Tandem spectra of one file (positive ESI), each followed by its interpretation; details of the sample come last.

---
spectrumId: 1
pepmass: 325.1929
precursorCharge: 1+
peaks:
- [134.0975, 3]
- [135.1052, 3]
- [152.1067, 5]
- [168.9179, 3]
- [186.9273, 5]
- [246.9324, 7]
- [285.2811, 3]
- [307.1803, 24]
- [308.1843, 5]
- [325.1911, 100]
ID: Ion formula C20H25N2O2+; adduct and structure open. Elutes at 2.2 min.
Peaks:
  134.0975 C9H12N+
  135.1052 C9H13N+•
  152.1067 C9H14NO+
  307.1803 C20H23N2O+ loss of H2O
  325.1911 precursor

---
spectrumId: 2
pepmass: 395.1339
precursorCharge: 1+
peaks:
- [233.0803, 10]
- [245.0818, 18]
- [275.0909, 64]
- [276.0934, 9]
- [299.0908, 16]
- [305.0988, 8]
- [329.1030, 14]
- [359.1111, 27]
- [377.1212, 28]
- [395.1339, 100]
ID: Neutral formula C19H22O9 ([M+H]+); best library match aloesin, SMILES CC(=O)Cc1cc(=O)c2c(C)cc(O)c(C3OC(CO)C(O)C(O)C3O)c2o1. (Organooxygen compounds). Elutes at 2.6 min.
Peaks:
  233.0803 C13H13O4+ (piece *c1c(O)cc(C)c2c(=O)cc(CC(C)=O)oc12)
  245.0818 C14H13O4+
  275.0909 C15H15O5+
  299.0908 C17H15O5+ loss of C2H8O4
  329.1030 C18H17O6+ loss of CH6O3
  359.1111 C19H19O7+ loss of 2 H2O
  395.1339 precursor

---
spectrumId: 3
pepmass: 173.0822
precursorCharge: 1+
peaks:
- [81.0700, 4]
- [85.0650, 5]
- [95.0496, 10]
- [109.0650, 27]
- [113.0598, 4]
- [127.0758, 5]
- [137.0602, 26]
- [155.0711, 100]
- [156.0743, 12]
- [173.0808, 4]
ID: C8H13O4+; most likely C8H12O4 as [M+H]+. No structure assigned. Elutes at 3.2 min.
Peaks:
  81.0700 C6H9+ loss of C2H4O4
  85.0650 C5H9O+ loss of C3H4O3
  95.0496 C6H7O+ loss of C2H6O3
  109.0650 C7H9O+ loss of CH2O2 + H2O
  113.0598 C6H9O2+ loss of C2H4O2
  127.0758 C7H11O2+ loss of CH2O2
  137.0602 C8H9O2+ loss of 2 H2O
  155.0711 C8H11O3+ loss of H2O
  173.0808 precursor

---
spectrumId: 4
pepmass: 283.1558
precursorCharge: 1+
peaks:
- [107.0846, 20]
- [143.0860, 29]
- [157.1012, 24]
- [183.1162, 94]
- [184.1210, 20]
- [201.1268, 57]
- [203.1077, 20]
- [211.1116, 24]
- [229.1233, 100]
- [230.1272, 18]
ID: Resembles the [M+H]+ spectrum of methyl 2-[4-ethenyl-2,6-dihydroxy-3-(3-hydroxyprop-1-en-2-yl)-4-methylcyclohexyl]prop-2-enoate (C=CC1(C)CC(O)C(C(=C)C(=O)OC)C(O)C1C(=C)CO, m/z 297.1697); the precursor differs by -CH2. 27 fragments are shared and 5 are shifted. So [M+H]+ of C15H22O5. The formula is firmer than the structure. Elutes at 3.4 min.
Peaks:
  143.0860 C11H11+
  157.1012 C12H13+
  183.1162 C14H15+
  201.1268 C14H17O+ loss of CH6O4
  203.1077 C13H15O2+ loss of C2H8O3
  211.1116 C15H15O+ loss of H8O4
  229.1233 C15H17O2+ loss of 3 H2O

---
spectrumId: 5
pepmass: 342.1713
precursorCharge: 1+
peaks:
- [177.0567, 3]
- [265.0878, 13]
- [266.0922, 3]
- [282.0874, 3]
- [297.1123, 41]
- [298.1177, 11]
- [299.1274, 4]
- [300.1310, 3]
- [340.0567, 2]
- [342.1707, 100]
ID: Ion formula C20H24NO4+; adduct and structure open. Elutes at 3.6 min.
Peaks:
  265.0878 C17H13O3+ loss of C3H11NO
  297.1123 C18H17O4+ loss of C2H7N
  299.1274 C18H19O4+ loss of C2H5N
  342.1707 precursor
Chance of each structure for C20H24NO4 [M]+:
  13% COc1cc2c(cc1O)C1Cc3ccc(OC)c(O)c3C(C2)[N+]1(C)C (in silico)
  4% COc1cc2c3c(c1O)-c1c(ccc(O)c1OC)CC3[N+](C)(C)CC2
  3% COc1cc2c(cc1O)C1Cc3cc(OC)c(O)cc3C(C2)[N+]1(C)C (in silico)
  80% something else

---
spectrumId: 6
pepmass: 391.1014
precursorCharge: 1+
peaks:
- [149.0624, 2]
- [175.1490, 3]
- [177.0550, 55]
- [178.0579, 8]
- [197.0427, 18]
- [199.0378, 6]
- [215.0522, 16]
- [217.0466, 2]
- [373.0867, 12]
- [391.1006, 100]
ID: Ion formula C17H20NaO9+; adduct and structure open. Likely class: Organooxygen compounds. Elutes at 3.8 min.
Peaks:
  175.1490 C13H19+
  177.0550 C10H9O3+
  197.0427 C7H10NaO5+
  199.0378 C10H8NaO3+
  215.0522 C7H12NaO6+
  217.0466 C10H10NaO4+
  391.1006 precursor

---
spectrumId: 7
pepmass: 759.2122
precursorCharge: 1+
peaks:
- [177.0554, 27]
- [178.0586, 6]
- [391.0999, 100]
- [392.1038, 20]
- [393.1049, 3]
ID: Ion formula C34H40NaO18+; adduct and structure open. Elutes at 3.8 min.
Peaks:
  177.0554 C10H9O3+

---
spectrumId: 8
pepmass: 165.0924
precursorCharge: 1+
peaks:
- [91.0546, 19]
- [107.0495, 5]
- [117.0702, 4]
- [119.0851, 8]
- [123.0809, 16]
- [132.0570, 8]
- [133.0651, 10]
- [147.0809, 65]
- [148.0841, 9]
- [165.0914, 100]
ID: C10H13O2+; most likely C10H12O2 as [M+H]+. No structure assigned. Elutes at 3.8 min.
Peaks:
  91.0546 C7H7+ loss of C3H6O2
  107.0495 C7H7O+ loss of C3H6O
  117.0702 C9H9+ loss of CH4O2
  119.0851 C9H11+ loss of CH2O2
  123.0809 C8H11O+ loss of C2H2O
  132.0570 C9H8O+•
  133.0651 C9H9O+ loss of CH4O
  147.0809 C10H11O+ loss of H2O
  165.0914 precursor
Chance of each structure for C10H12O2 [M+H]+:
  15% 1-(2-methoxy-6-methylphenyl)ethanone, COc1cccc(C)c1C(C)=O
  8% 1-(2-methoxy-3-methylphenyl)ethanone, COc1c(C)cccc1C(C)=O
  3% 1-(2-methoxy-4-methylphenyl)ethanone, COc1cc(C)ccc1C(C)=O
  74% something else

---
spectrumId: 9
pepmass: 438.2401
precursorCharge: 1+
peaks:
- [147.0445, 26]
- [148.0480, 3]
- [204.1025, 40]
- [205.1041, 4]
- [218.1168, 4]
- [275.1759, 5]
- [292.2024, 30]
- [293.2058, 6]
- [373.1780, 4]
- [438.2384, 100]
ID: Neutral formula C25H31N3O4 ([M+H]+); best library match Dicoumaroyl Spermidine, SMILES O=C(C=Cc1ccc(O)cc1)NCCCCNCCCNC(=O)C=Cc1ccc(O)cc1. Elutes at 4.1 min.
Peaks:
  147.0445 C9H7O2+ coumaroyl acylium
  204.1025 C12H14NO2+ (piece *CCCNC(=O)C=Cc1ccc(O)cc1)
  275.1759 C16H23N2O2+
  292.2024 C16H26N3O2+
  438.2384 precursor

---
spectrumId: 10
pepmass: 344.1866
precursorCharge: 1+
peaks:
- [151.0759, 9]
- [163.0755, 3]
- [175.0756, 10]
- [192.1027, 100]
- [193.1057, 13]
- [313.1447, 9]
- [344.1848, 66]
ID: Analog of Reticuline (COc1ccc(CC2c3cc(O)c(OC)cc3CCN2C)cc1O); mass difference +14.0157, +CH2. 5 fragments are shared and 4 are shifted. That gives C20H25NO4 ([M+H]+). Most simply one more CH2 (methylated form or homolog), position undetermined. The scaffold is a hypothesis. Elutes at 4.1 min.
Peaks:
  151.0759 C9H11O2+
  163.0755 C10H11O2+
  175.0756 C11H11O2+
  192.1027 C11H14NO2+
  313.1447 C19H21O4+ loss of CH5N
  344.1848 precursor

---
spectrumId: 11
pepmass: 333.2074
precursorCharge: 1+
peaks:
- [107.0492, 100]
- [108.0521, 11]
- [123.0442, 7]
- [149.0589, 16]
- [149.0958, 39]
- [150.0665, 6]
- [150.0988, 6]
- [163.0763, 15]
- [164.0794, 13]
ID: Ion formula C20H29O4+; adduct and structure open. Elutes at 4.2 min.
Peaks:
  107.0492 C7H7O+
  123.0442 C7H7O2+
  149.0958 C10H13O+
  163.0763 C10H11O2+

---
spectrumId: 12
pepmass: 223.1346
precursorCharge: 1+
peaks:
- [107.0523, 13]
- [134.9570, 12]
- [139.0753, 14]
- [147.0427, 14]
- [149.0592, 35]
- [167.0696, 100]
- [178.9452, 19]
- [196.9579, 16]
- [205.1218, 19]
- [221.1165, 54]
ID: Ion formula C13H19O3+; adduct and structure open. Elutes at 4.2 min.
Peaks:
  139.0753 C8H11O2+ loss of C5H8O
  149.0592 C9H9O2+ loss of C4H10O
  167.0696 C9H11O3+ loss of C4H8
  205.1218 C13H17O2+ loss of H2O

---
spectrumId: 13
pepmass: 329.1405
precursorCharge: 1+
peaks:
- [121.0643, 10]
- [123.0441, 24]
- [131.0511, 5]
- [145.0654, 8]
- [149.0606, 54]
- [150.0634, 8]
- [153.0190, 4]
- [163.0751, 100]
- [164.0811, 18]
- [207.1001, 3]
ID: Ion formula C19H21O5+; adduct and structure open. Elutes at 4.3 min.
Peaks:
  121.0643 C8H9O+
  123.0441 C7H7O2+
  145.0654 C10H9O+
  149.0606 C9H9O2+
  153.0190 C7H5O4+
  163.0751 C10H11O2+
Chance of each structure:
  29% 1,7-bis(3,4-dihydroxyphenyl)-6-hydroxyheptan-3-one, O=C(CCc1ccc(O)c(O)c1)CCC(O)Cc1ccc(O)c(O)c1 as [M+H-H2O]+
  10% Hirsutanonol, O=C(CCc1ccc(O)c(O)c1)CC(O)CCc1ccc(O)c(O)c1 as [M+H-H2O]+
  5% hirsutanone, O=C(C=CCCc1ccc(O)c(O)c1)CCc1ccc(O)c(O)c1 as [M+H]+
  56% something else

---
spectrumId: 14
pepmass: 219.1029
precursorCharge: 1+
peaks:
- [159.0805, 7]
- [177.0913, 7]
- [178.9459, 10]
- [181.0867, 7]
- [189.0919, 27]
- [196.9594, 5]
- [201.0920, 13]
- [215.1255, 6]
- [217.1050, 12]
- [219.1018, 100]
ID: Ion formula C13H15O3+; adduct and structure open. Elutes at 4.4 min.
Peaks:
  159.0805 C11H11O+ loss of C2H4O2
  177.0913 C11H13O2+ loss of C2H2O
  181.0867 C10H13O3+ loss of C3H2
  189.0919 C12H13O2+ loss of CH2O
  201.0920 C13H13O2+ loss of H2O
  219.1018 precursor
Chance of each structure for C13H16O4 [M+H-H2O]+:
  15% CC(=O)c1ccc2c(c1)C(O)C(C(C)(C)O)O2
  85% something else

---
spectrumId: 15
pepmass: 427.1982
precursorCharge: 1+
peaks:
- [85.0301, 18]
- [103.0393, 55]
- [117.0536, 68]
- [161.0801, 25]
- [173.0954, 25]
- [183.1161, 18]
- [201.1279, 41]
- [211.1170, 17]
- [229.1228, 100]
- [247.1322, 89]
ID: C21H31O9+; most likely C21H30O9 as [M+H]+. No structure assigned. Elutes at 4.4 min.
Peaks:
  103.0393 C4H7O3+
  173.0954 C12H13O+
  183.1161 C14H15+
  201.1279 C14H17O+
  211.1170 C8H19O6+
  229.1228 C15H17O2+
  247.1322 C15H19O3+

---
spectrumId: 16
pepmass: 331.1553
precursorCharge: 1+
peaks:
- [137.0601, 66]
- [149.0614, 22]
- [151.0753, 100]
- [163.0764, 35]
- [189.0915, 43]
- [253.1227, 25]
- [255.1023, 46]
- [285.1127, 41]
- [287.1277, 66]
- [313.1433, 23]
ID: C19H23O5+; most likely C19H22O5 as [M+H]+. No structure assigned. Elutes at 4.4 min.
Peaks:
  137.0601 C8H9O2+
  151.0753 C9H11O2+
  163.0764 C10H11O2+
  189.0915 C12H13O2+
  253.1227 C17H17O2+ loss of C2H6O3
  255.1023 C16H15O3+ loss of C3H8O2
  285.1127 C17H17O4+ loss of C2H6O
  287.1277 C17H19O4+ loss of C2H4O
  313.1433 C19H21O4+ loss of H2O

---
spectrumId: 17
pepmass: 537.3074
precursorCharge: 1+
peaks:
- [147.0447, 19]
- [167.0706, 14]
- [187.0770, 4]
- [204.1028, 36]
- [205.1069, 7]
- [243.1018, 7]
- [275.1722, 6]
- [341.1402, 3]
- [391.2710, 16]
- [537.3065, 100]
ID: C30H41N4O5+; most likely C30H40N4O5 as [M+H]+. No structure assigned. Elutes at 4.5 min.
Peaks:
  147.0447 C9H7O2+
  167.0706 C9H11O3+
  187.0770 C12H11O2+
  204.1028 C12H14NO2+
  243.1018 C15H15O3+
  275.1722 C11H23N4O4+
  341.1402 C20H21O5+
  391.2710 C21H35N4O3+
  537.3065 precursor

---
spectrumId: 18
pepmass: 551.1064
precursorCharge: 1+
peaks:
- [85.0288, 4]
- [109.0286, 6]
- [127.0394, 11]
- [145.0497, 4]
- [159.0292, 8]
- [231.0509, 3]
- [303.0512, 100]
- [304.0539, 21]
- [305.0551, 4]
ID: C24H23O15+; most likely C24H22O15 as [M+H]+. No structure assigned. Likely class: Flavonoids. Elutes at 4.5 min.
Peaks:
  109.0286 C6H5O2+
  127.0394 C6H7O3+
  145.0497 C6H9O4+
  159.0292 C6H7O5+
  303.0512 C15H11O7+

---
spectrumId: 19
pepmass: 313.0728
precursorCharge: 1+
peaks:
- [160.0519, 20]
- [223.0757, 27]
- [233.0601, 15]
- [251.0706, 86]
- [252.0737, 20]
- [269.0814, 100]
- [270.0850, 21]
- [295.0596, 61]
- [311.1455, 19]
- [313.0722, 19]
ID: Formula C17H12O6, ion [M+H]+. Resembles 4-(3,4-dihydroxyphenyl)-6,7-dihydroxynaphthalene-2-carboxylic acid (c1(-c2ccc(O)c(O)c2)cc(C(=O)O)cc2cc(O)c(O)cc12) but not peak for peak; possibly an isomer. Elutes at 4.6 min.
Peaks:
  160.0519 C10H8O2+•
  223.0757 C15H11O2+ loss of C2H2O4
  233.0601 C16H9O2+ loss of CH4O4
  251.0706 C16H11O3+ loss of CH2O3
  269.0814 C16H13O4+ loss of CO2
  295.0596 C17H11O5+ loss of H2O
  313.0722 precursor

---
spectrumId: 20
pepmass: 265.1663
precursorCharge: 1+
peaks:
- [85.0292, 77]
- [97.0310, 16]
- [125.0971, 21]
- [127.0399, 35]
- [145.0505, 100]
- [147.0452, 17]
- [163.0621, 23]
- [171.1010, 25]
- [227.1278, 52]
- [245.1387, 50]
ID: C12H25O6+; most likely C12H24O6 as [M+H]+. No structure assigned. Elutes at 4.6 min.
Peaks:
  85.0292 C4H5O2+
  125.0971 C8H13O+
  127.0399 C6H7O3+
  145.0505 C6H9O4+
  171.1010 C9H15O3+ loss of C3H10O3

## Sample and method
Mass spectrometer: Maxis II HD Bruker q-TOF
Run details: material: NIH natural products library plate 15; method: filtering window 8 Da
Data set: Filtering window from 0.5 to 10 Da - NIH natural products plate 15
Tags: Spectral libraries, Filtering windows, NIH
Repository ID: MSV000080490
